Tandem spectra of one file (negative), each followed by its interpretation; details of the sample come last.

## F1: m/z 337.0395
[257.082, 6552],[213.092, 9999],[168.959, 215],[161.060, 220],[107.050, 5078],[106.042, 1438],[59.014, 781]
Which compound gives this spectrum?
Likely formula C15H14O7S ([M-H]-, ion C15H13O7S-). (p = 0.98). Collision energy 40.
Possible structures for C15H14O7S [M-H]- (probability): O=C(O)c1c(O)cccc1CCc1ccc(OS(=O)(=O)O)cc1 (in silico) 0.11 | something else 0.89
Peak formulas, by exact mass: m/z 257.082 C15H13O4- (loss of SO3) | m/z 213.092 C14H13O2- | m/z 107.050 C7H7O- | m/z 106.042 C7H6O-• | m/z 59.014 C2H3O2-

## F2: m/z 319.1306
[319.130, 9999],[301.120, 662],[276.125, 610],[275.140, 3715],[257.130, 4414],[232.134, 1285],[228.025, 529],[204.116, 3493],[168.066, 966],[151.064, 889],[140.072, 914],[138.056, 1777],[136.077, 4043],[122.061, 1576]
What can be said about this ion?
Likely formula C16H20N2O5 ([M-H]-, ion C16H19N2O5-). (p = 0.94). Collision energy 20.
Peak formulas, by exact mass: m/z 319.130 precursor | m/z 301.120 C16H17N2O4- (loss of H2O) | m/z 276.125 C15H18NO4- (loss of HNCO) | m/z 275.140 C15H19N2O3- (loss of CO2) | m/z 257.130 C15H17N2O2- (loss of CH2O3) | m/z 232.134 C14H18NO2- (loss of C2HNO3) | m/z 204.116 C13H16O2-• | m/z 168.066 C8H10NO3- | m/z 151.064 C8H9NO2-• | m/z 140.072 C7H10NO2- | m/z 138.056 C7H8NO2- | m/z 136.077 C8H10NO- | m/z 122.061 C7H8NO-

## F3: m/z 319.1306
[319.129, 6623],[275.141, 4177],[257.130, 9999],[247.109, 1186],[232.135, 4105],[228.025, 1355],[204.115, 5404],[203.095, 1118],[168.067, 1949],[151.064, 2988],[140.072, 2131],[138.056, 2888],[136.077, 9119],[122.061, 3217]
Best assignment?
Likely formula C16H20N2O5 ([M-H]-, ion C16H19N2O5-). (p = 0.95). Collision energy 25.
Peak formulas, by exact mass: m/z 319.129 precursor | m/z 275.141 C15H19N2O3- (loss of CO2) | m/z 257.130 C15H17N2O2- (loss of CH2O3) | m/z 247.109 C13H15N2O3- (loss of C3H4O2) | m/z 232.135 C14H18NO2- (loss of C2HNO3) | m/z 204.115 C13H16O2-• | m/z 203.095 C12H13NO2-• | m/z 168.067 C8H10NO3- | m/z 151.064 C8H9NO2-• | m/z 140.072 C7H10NO2- | m/z 138.056 C7H8NO2- | m/z 136.077 C8H10NO- | m/z 122.061 C7H8NO-

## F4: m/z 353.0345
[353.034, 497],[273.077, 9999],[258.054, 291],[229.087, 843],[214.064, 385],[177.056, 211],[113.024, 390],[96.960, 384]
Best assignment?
Likely formula C15H14O8S ([M-H]-, ion C15H13O8S-). (p = 0.98). Collision energy 25.
Peak formulas, by exact mass: m/z 353.034 precursor | m/z 273.077 C15H13O5- (loss of SO3) | m/z 229.087 C14H13O3-

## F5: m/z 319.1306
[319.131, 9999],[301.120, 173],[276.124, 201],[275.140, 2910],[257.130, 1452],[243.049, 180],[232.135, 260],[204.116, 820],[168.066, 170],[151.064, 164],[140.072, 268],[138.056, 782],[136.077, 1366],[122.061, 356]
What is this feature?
Likely formula C16H20N2O5 ([M-H]-, ion C16H19N2O5-). (p = 0.94). Collision energy 15.
Peak formulas, by exact mass: m/z 319.131 precursor | m/z 301.120 C16H17N2O4- (loss of H2O) | m/z 276.124 C15H18NO4- (loss of HNCO) | m/z 275.140 C15H19N2O3- (loss of CO2) | m/z 257.130 C15H17N2O2- (loss of CH2O3) | m/z 232.135 C14H18NO2- (loss of C2HNO3) | m/z 204.116 C13H16O2-• | m/z 168.066 C8H10NO3- | m/z 140.072 C7H10NO2- | m/z 138.056 C7H8NO2- | m/z 136.077 C8H10NO- | m/z 122.061 C7H8NO-

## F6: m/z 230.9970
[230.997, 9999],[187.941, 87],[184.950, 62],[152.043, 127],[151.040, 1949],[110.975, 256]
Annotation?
Likely formula C8H8O6S ([M-H]-, ion C8H7O6S-). (p = 0.99). Collision energy 10.
Peak formulas, by exact mass: m/z 230.997 precursor | m/z 151.040 C8H7O3- (loss of SO3) | m/z 110.975 CH3O4S-

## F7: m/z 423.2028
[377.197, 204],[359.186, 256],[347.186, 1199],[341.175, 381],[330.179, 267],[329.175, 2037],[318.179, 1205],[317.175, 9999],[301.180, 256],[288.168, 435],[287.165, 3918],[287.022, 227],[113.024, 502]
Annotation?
Composition C22H31O8-; not identified further. (p = 1.00). Collision energy 25.
Peak formulas, by exact mass: m/z 347.186 C20H27O5- (loss of C2H4O3) | m/z 329.175 C20H25O4- (loss of C2H6O4) | m/z 317.175 C19H25O4- | m/z 287.165 C18H23O3- | m/z 113.024 C5H5O3-

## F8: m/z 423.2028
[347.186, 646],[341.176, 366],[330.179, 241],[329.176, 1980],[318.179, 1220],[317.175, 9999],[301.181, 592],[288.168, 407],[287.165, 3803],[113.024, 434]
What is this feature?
Composition C22H31O8-; not identified further. (p = 1.00). Collision energy 30.
Peak formulas, by exact mass: m/z 347.186 C20H27O5- (loss of C2H4O3) | m/z 329.176 C20H25O4- (loss of C2H6O4) | m/z 317.175 C19H25O4- | m/z 301.181 C19H25O3- | m/z 287.165 C18H23O3- | m/z 113.024 C5H5O3-

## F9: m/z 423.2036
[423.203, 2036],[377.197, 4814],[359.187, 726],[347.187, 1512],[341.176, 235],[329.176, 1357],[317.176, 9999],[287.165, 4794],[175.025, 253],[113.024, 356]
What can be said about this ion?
Composition C22H31O8-; not identified further. (p = 1.00). Collision energy 15.
Peak formulas, by exact mass: m/z 423.203 precursor | m/z 377.197 C21H29O6- (loss of CH2O2) | m/z 359.187 C21H27O5- (loss of CH2O2 + H2O) | m/z 347.187 C20H27O5- (loss of C2H4O3) | m/z 329.176 C20H25O4- (loss of C2H6O4) | m/z 317.176 C19H25O4- | m/z 287.165 C18H23O3-

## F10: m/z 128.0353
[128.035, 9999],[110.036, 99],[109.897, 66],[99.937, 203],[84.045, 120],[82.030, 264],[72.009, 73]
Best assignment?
Composition C5H6NO3-; not identified further. (p = 1.00). Collision energy 25.
Peak formulas, by exact mass: m/z 128.035 precursor | m/z 84.045 C4H6NO- (loss of CO2) | m/z 82.030 C4H4NO- (loss of CH2O2) | m/z 72.009 C2H2NO2- (loss of C3H4O)

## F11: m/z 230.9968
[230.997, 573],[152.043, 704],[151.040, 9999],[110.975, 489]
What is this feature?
Likely formula C8H8O6S ([M-H]-, ion C8H7O6S-). (p = 0.99). Collision energy 25.
Peak formulas, by exact mass: m/z 230.997 precursor | m/z 151.040 C8H7O3- (loss of SO3) | m/z 110.975 CH3O4S-

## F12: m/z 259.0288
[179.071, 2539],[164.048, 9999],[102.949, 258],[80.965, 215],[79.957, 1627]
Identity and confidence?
Likely formula C10H12O6S ([M-H]-, ion C10H11O6S-). Likely class: Organic sulfuric acids and derivatives. (p = 0.99). Collision energy 40.
Possible structures for C10H12O6S [M-H]- (probability): C=CCc1cc(OC)c(O)c(OS(=O)(=O)O)c1 (in silico) 0.06 | C=C(C)c1cc(OS(=O)(=O)O)c(OC)cc1O 0.04 | something else 0.90
Peak formulas, by exact mass: m/z 179.071 C10H11O3- (loss of SO3) | m/z 164.048 C9H8O3-•

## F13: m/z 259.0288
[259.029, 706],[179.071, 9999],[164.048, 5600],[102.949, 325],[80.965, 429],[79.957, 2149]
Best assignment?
Likely formula C10H12O6S ([M-H]-, ion C10H11O6S-). Likely class: Organic sulfuric acids and derivatives. (p = 1.00). Collision energy 30.
Possible structures for C10H12O6S [M-H]- (probability): C=CCc1cc(OC)c(O)c(OS(=O)(=O)O)c1 (in silico) 0.06 | C=C(C)c1cc(OS(=O)(=O)O)c(OC)cc1O 0.04 | something else 0.90
Peak formulas, by exact mass: m/z 259.029 precursor | m/z 179.071 C10H11O3- (loss of SO3) | m/z 164.048 C9H8O3-• | m/z 80.965 HO3S-

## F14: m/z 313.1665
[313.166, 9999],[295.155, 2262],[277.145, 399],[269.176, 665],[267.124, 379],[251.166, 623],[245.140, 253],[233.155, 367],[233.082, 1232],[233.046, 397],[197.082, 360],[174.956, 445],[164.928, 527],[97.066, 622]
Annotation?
Likely formula C16H26O6 ([M-H]-, ion C16H25O6-). (p = 0.85). Collision energy 25.
Possible structures for C16H26O6 [M-H]- (probability): 6,11-dioxohexadecanedioic acid, O=C(O)CCCCC(=O)CCCCC(=O)CCCCC(=O)O 0.12 | O=C(O)CCCCCC(=O)CCC(=O)CCCCCC(=O)O (in silico) 0.04 | something else 0.84
Peak formulas, by exact mass: m/z 313.166 precursor | m/z 295.155 C16H23O5- (loss of H2O) | m/z 277.145 C16H21O4- (loss of 2 H2O) | m/z 269.176 C15H25O4- (loss of CO2) | m/z 267.124 C14H19O5- (loss of C2H6O) | m/z 251.166 C15H23O3- (loss of CH2O3) | m/z 245.140 C12H21O5- (loss of C4H4O) | m/z 233.155 C15H21O2- (loss of CH4O4) | m/z 233.082 C13H13O4- (loss of C3H12O2) | m/z 197.082 C10H13O4- | m/z 97.066 C6H9O-

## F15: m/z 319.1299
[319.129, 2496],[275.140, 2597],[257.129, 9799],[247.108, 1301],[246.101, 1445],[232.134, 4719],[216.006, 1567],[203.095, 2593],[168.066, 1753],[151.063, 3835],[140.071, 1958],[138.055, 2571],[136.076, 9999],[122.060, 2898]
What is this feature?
Likely formula C16H20N2O5 ([M-H]-, ion C16H19N2O5-). (p = 0.96). Collision energy 30.
Peak formulas, by exact mass: m/z 319.129 precursor | m/z 275.140 C15H19N2O3- (loss of CO2) | m/z 257.129 C15H17N2O2- (loss of CH2O3) | m/z 247.108 C13H15N2O3- (loss of C3H4O2) | m/z 246.101 C13H14N2O3-• | m/z 232.134 C14H18NO2- (loss of C2HNO3) | m/z 203.095 C12H13NO2-• | m/z 168.066 C8H10NO3- | m/z 151.063 C8H9NO2-• | m/z 140.071 C7H10NO2- | m/z 138.055 C7H8NO2- | m/z 136.076 C8H10NO- | m/z 122.060 C7H8NO-

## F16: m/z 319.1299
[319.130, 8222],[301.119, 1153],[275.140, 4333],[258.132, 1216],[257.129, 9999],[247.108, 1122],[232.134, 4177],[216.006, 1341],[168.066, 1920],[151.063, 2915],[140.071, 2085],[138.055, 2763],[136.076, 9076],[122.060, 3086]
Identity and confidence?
Likely formula C16H20N2O5 ([M-H]-, ion C16H19N2O5-). (p = 0.96). Collision energy 25.
Peak formulas, by exact mass: m/z 319.130 precursor | m/z 301.119 C16H17N2O4- (loss of H2O) | m/z 275.140 C15H19N2O3- (loss of CO2) | m/z 257.129 C15H17N2O2- (loss of CH2O3) | m/z 247.108 C13H15N2O3- (loss of C3H4O2) | m/z 232.134 C14H18NO2- (loss of C2HNO3) | m/z 168.066 C8H10NO3- | m/z 151.063 C8H9NO2-• | m/z 140.071 C7H10NO2- | m/z 138.055 C7H8NO2- | m/z 136.076 C8H10NO- | m/z 122.060 C7H8NO-

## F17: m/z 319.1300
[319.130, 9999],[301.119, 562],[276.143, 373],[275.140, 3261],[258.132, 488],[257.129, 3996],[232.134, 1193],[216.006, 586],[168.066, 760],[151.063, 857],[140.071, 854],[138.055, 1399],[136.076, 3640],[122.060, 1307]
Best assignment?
Likely formula C16H20N2O5 ([M-H]-, ion C16H19N2O5-). (p = 0.96). Collision energy 20.
Peak formulas, by exact mass: m/z 319.130 precursor | m/z 301.119 C16H17N2O4- (loss of H2O) | m/z 275.140 C15H19N2O3- (loss of CO2) | m/z 257.129 C15H17N2O2- (loss of CH2O3) | m/z 232.134 C14H18NO2- (loss of C2HNO3) | m/z 168.066 C8H10NO3- | m/z 151.063 C8H9NO2-• | m/z 140.071 C7H10NO2- | m/z 138.055 C7H8NO2- | m/z 136.076 C8H10NO- | m/z 122.060 C7H8NO-

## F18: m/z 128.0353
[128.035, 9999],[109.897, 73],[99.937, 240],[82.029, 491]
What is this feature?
Composition C5H6NO3-; not identified further. (p = 1.00). Collision energy 30.
Peak formulas, by exact mass: m/z 128.035 precursor | m/z 82.029 C4H4NO- (loss of CH2O2)

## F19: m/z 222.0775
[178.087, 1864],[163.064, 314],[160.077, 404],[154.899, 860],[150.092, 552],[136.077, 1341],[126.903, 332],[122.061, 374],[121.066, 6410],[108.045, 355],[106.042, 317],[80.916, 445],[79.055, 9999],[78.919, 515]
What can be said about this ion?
Likely formula C11H13NO4 ([M-H]-, ion C11H12NO4-). (p = 0.91). Collision energy 25.
Peak formulas, by exact mass: m/z 178.087 C10H12NO2- (loss of CO2) | m/z 160.077 C10H10NO- (loss of CH2O3) | m/z 150.092 C9H12NO- (loss of C2O3) | m/z 136.077 C8H10NO- (loss of C3H2O3) | m/z 121.066 C8H9O- | m/z 79.055 C6H7-

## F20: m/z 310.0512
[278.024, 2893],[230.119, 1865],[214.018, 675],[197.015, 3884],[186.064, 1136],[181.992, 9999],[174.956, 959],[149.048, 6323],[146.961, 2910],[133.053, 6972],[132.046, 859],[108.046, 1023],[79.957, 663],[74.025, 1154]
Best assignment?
Likely formula C12H13N3O5S ([M-H]-, ion C12H12N3O5S-). Likely class: Benzene and substituted derivatives. (p = 0.93). Collision energy 40.
Peak formulas, by exact mass: m/z 278.024 C11H8N3O4S- (loss of CH4O) | m/z 214.018 C8H8NO4S- (loss of C4H4N2O) | m/z 197.015 C8H7NO3S-• | m/z 181.992 C7H4NO3S- | m/z 149.048 C8H7NO2-• | m/z 133.053 C8H7NO-• | m/z 132.046 C8H6NO- | m/z 108.046 C6H6NO- | m/z 74.025 C2H4NO2-

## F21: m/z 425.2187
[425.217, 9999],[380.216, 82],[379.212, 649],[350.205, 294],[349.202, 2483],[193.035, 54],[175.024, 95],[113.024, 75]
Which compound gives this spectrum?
Composition C22H33O8-; not identified further. (p = 0.99). Collision energy 10.
Peak formulas, by exact mass: m/z 425.217 precursor | m/z 379.212 C21H31O6- (loss of CH2O2) | m/z 349.202 C20H29O5- (loss of C2H4O3)

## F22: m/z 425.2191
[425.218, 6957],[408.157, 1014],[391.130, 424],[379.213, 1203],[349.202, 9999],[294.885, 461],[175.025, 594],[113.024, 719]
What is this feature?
Composition C22H33O8-; not identified further. Likely class: Steroids and steroid derivatives. (p = 0.99). Collision energy 15.
Peak formulas, by exact mass: m/z 425.218 precursor | m/z 379.213 C21H31O6- (loss of CH2O2) | m/z 349.202 C20H29O5- (loss of C2H4O3) | m/z 175.025 C6H7O6- | m/z 113.024 C5H5O3-

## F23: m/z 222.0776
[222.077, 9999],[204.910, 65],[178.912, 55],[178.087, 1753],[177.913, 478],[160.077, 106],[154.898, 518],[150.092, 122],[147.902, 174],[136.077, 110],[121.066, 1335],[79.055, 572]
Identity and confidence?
Likely formula C11H13NO4 ([M-H]-, ion C11H12NO4-). (p = 0.92). Collision energy 10.
Peak formulas, by exact mass: m/z 222.077 precursor | m/z 178.087 C10H12NO2- (loss of CO2) | m/z 160.077 C10H10NO- (loss of CH2O3) | m/z 150.092 C9H12NO- (loss of C2O3) | m/z 136.077 C8H10NO- (loss of C3H2O3) | m/z 121.066 C8H9O- | m/z 79.055 C6H7-

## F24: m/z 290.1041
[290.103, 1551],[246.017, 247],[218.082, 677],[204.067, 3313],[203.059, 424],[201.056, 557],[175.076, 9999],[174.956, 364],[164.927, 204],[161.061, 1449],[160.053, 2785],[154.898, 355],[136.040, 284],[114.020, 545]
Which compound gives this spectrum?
Likely formula C15H17NO5 ([M-H]-, ion C15H16NO5-). (p = 0.98). Collision energy 25.
Possible structures for C15H17NO5 [M-H]- (probability): COc1cc(C=CC=CC(=O)NCCC(=O)O)ccc1O (in silico) 0.11 | something else 0.89
Peak formulas, by exact mass: m/z 290.103 precursor | m/z 218.082 C12H12NO3- (loss of C3H4O2) | m/z 204.067 C11H10NO3- (loss of C4H6O2) | m/z 201.056 C12H9O3- (loss of C3H7NO2) | m/z 175.076 C11H11O2- | m/z 161.061 C10H9O2- | m/z 160.053 C10H8O2-• | m/z 114.020 C4H4NO3-

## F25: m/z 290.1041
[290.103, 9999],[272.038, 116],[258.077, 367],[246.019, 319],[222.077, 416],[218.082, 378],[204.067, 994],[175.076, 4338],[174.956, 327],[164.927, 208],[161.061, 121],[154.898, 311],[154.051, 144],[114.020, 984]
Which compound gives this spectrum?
Composition C15H16NO5-; not identified further. (p = 0.98). Collision energy 15.
Peak formulas, by exact mass: m/z 290.103 precursor | m/z 258.077 C14H12NO4- (loss of CH4O) | m/z 222.077 C11H12NO4- (loss of C4H4O) | m/z 218.082 C12H12NO3- (loss of C3H4O2) | m/z 204.067 C11H10NO3- (loss of C4H6O2) | m/z 175.076 C11H11O2- | m/z 114.020 C4H4NO3-

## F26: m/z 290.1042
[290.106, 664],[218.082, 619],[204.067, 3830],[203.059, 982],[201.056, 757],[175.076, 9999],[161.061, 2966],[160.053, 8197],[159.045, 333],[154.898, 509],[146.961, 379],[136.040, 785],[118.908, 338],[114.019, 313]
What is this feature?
Likely formula C15H17NO5 ([M-H]-, ion C15H16NO5-). (p = 0.95). Collision energy 30.
Possible structures for C15H17NO5 [M-H]- (probability): COc1cc(C=CC=CC(=O)NCCC(=O)O)ccc1O (in silico) 0.11 | something else 0.89
Peak formulas, by exact mass: m/z 290.106 precursor | m/z 218.082 C12H12NO3- (loss of C3H4O2) | m/z 204.067 C11H10NO3- (loss of C4H6O2) | m/z 201.056 C12H9O3- (loss of C3H7NO2) | m/z 175.076 C11H11O2- | m/z 161.061 C10H9O2- | m/z 160.053 C10H8O2-• | m/z 136.040 C7H6NO2-

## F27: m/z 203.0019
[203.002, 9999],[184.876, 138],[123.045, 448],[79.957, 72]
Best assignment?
Likely formula C7H8O5S ([M-H]-, ion C7H7O5S-). Likely class: Organic sulfuric acids and derivatives. (p = 1.00). Collision energy 10.
Peak formulas, by exact mass: m/z 203.002 precursor | m/z 123.045 C7H7O2- (loss of SO3)

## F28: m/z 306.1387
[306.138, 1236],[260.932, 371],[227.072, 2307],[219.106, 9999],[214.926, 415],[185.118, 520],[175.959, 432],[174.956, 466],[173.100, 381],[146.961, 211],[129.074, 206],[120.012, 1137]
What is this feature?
Likely formula C13H25NO5S ([M-H]-, ion C13H24NO5S-). Likely class: Carboxylic acids and derivatives. (p = 0.98). Collision energy 25.
Peak formulas, by exact mass: m/z 306.138 precursor | m/z 219.106 C10H19O3S- (loss of C3H5NO2) | m/z 185.118 C10H17O3- | m/z 120.012 C3H6NO2S-

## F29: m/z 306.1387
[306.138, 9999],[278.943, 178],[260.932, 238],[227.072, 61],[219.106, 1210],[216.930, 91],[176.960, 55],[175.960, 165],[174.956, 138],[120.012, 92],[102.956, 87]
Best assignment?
Likely formula C13H25NO5S ([M-H]-, ion C13H24NO5S-). Likely class: Carboxylic acids and derivatives. (p = 0.99). Collision energy 10.
Peak formulas, by exact mass: m/z 306.138 precursor | m/z 219.106 C10H19O3S- (loss of C3H5NO2) | m/z 120.012 C3H6NO2S-

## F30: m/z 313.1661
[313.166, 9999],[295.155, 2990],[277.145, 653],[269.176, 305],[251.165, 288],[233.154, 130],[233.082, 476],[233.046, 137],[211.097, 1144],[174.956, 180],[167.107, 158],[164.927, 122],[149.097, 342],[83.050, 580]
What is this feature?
Likely formula C16H26O6 ([M-H]-, ion C16H25O6-). (p = 0.96). Collision energy 25.
Possible structures for C16H26O6 [M-H]- (probability): 6,11-dioxohexadecanedioic acid, O=C(O)CCCCC(=O)CCCCC(=O)CCCCC(=O)O 0.34 | something else 0.66
Peak formulas, by exact mass: m/z 313.166 precursor | m/z 295.155 C16H23O5- (loss of H2O) | m/z 277.145 C16H21O4- (loss of 2 H2O) | m/z 269.176 C15H25O4- (loss of CO2) | m/z 251.165 C15H23O3- (loss of CH2O3) | m/z 233.154 C15H21O2- (loss of CH4O4) | m/z 233.082 C13H13O4- (loss of C3H12O2) | m/z 211.097 C11H15O4- | m/z 167.107 C10H15O2- | m/z 149.097 C10H13O- | m/z 83.050 C5H7O-

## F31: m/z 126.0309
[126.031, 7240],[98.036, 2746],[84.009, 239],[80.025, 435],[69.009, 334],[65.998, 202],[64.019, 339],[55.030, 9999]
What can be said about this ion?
Composition C4H4N3O2-; not identified further. (p = 1.00). Collision energy 30.
Peak formulas, by exact mass: m/z 126.031 precursor | m/z 98.036 C3H4N3O- (loss of CO) | m/z 80.025 C3H2N3- (loss of CH2O2) | m/z 55.030 C2H3N2- (loss of C2HNO2)

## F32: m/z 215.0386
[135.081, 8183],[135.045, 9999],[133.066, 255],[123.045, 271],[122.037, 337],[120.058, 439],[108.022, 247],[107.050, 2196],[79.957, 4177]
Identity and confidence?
Likely formula C9H12O4S ([M-H]-, ion C9H11O4S-). Likely class: Organic sulfuric acids and derivatives. (p = 0.96). Collision energy 40.
Possible structures for C9H12O4S [M-H]- (probability): 4-isopropylphenyl sulfate, CC(C)c1ccc(OS(=O)(=O)O)cc1 0.13 | CC(C)c1cccc(OS(=O)(=O)O)c1 (in silico) 0.07 | something else 0.80
Peak formulas, by exact mass: m/z 135.081 C9H11O- (loss of SO3) | m/z 135.045 C8H7O2- (loss of CH4O2S) | m/z 107.050 C7H7O-

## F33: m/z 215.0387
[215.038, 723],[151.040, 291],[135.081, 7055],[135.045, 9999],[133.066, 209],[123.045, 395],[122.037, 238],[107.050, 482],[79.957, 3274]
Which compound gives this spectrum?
Likely formula C9H12O4S ([M-H]-, ion C9H11O4S-). Likely class: Organic sulfuric acids and derivatives. (p = 0.97). Collision energy 30.
Possible structures for C9H12O4S [M-H]- (probability): 4-isopropylphenyl sulfate, CC(C)c1ccc(OS(=O)(=O)O)cc1 0.13 | CC(C)c1cccc(OS(=O)(=O)O)c1 (in silico) 0.07 | something else 0.80
Peak formulas, by exact mass: m/z 215.038 precursor | m/z 135.081 C9H11O- (loss of SO3) | m/z 135.045 C8H7O2- (loss of CH4O2S) | m/z 107.050 C7H7O-

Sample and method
Source given for the study: Homo sapiens
Data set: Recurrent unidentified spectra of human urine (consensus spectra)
